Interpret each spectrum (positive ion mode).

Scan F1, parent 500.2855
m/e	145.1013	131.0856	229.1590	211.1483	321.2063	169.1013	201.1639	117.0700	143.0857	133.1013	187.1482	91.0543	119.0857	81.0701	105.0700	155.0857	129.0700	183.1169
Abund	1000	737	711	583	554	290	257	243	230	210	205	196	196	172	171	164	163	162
label	C11H13+	C10H11+	C16H21O+	C16H19+	C19H29O4+	C13H13+	C15H21+	C9H9+	C11H11+	C10H13+	C14H19+	C7H7+	C9H11+	C6H9+	C8H9+	C12H11+	C10H9+	C14H15+
Interpretation: Ion C25H42NO9+, likely [M+NH4]+ of C25H38O9; structure open. (p = 0.99). Eluted at 428 s.

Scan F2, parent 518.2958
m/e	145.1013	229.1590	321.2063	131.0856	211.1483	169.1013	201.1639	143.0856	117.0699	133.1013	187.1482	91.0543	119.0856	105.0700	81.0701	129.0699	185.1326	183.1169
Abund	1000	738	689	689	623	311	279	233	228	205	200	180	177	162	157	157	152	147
label	C11H13+	C16H21O+	C19H29O4+	C10H11+	C16H19+	C13H13+	C15H21+	C11H11+	C9H9+	C10H13+	C14H19+	C7H7+	C9H11+	C8H9+	C6H9+	C10H9+	C14H17+	C14H15+
Interpretation: Ion C25H44NO10+, likely [M+NH4]+ of C25H40O10; structure open. (p = 0.95). Eluted at 429 s.

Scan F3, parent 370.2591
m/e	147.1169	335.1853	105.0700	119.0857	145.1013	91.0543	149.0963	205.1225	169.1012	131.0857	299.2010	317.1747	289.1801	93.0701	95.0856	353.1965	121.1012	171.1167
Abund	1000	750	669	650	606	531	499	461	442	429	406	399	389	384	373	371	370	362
label	C11H15+	-	C8H9+	C9H11+	C11H13+	C7H7+	C10H13O+	-	C13H13+	C10H11+	C20H27O2+	-	C18H25O3+	C7H9+	C7H11+	-	C9H13+	C13H15+
Interpretation: Ion C20H36NO5+, likely [M+NH4]+ of C20H32O5; structure open. (p = 0.92). Eluted at 431 s.
Chance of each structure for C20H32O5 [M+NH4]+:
  PGF3alpha (LMFA03010138), CCC=CCC(O)C=CC1C(O)CC(O)C1CC=CCCCC(=O)O, p=11%
  not listed, p=89%

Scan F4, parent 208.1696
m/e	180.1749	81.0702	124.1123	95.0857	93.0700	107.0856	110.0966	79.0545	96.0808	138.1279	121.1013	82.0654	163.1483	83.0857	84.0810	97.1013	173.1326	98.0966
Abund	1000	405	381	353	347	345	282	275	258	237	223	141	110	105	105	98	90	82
label	C12H22N+	C6H9+	C8H14N+	C7H11+	C7H9+	C8H11+	C7H12N+	C6H7+	C6H10N+	C9H16N+	C9H13+	C5H8N+	C12H19+	C6H11+	C5H10N+	C7H13+	C13H17+	C6H12N+
Interpretation: The ion is C13H22NO+. (p = 0.99). Eluted at 433 s.
Chance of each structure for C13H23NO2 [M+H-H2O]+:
  12-cyanododecanoic acid, N#CCCCCCCCCCCCC(=O)O, p=18%
  not listed, p=82%

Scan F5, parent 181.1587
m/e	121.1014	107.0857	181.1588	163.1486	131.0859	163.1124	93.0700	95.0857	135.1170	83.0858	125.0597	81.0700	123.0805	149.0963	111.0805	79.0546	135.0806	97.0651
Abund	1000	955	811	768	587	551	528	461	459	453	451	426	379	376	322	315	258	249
label	C9H13+	C8H11+	C12H21O+ precursor	C12H19+	-	-	C7H9+	C7H11+	C10H15+	C6H11+	-	C6H9+	C8H11O+	-	C7H11O+	C6H7+	-	C6H9O+
Interpretation: The ion is C12H21O+. (p = 1.00). Eluted at 434 s.

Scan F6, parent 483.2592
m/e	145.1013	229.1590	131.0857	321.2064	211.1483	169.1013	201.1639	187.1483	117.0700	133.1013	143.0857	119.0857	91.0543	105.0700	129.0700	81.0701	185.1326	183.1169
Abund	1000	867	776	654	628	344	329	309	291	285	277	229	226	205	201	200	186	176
label	C11H13+	C16H21O+	C10H11+	C19H29O4+	C16H19+	C13H13+	C15H21+	C14H19+	C9H9+	C10H13+	C11H11+	C9H11+	C7H7+	C8H9+	C10H9+	C6H9+	C14H17+	C14H15+
Interpretation: The ion is C25H39O9+. (p = 0.98). Eluted at 434 s.

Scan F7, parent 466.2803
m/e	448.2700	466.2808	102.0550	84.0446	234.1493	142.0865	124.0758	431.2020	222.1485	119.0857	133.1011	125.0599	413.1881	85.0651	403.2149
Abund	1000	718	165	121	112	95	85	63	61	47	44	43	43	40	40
label	C25H38NO6+	C25H40NO7+ precursor	C4H8NO2+	C4H6NO+	C14H20NO2+	C7H12NO2+	C7H10NO+	-	C13H20NO2+	C9H11+	C10H13+	C7H9O2+	-	C5H9O+	-
Interpretation: The ion is C25H40NO7+. (p = 1.00). Eluted at 440 s.

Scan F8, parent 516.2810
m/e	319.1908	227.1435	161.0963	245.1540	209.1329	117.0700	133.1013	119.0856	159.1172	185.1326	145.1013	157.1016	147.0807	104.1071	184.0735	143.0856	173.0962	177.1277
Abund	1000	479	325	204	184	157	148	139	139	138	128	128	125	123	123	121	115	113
label	C19H27O4+	C16H19O+	C11H13O+	C16H21O2+	C16H17+	C9H9+	C10H13+	C9H11+	C12H15+	C14H17+	C11H13+	C12H13+	C10H11O+	-	C9H12O4+•	C11H11+	C12H13O+	C12H17O+
Interpretation: Ion C25H42NO10+, likely [M+NH4]+ of C25H38O10; structure open. (p = 0.91). Eluted at 442 s.

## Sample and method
Source given for the study: Ocean Environmental Samples
Instrument: Q Exactive
This injection: method: Q Exactive
Title: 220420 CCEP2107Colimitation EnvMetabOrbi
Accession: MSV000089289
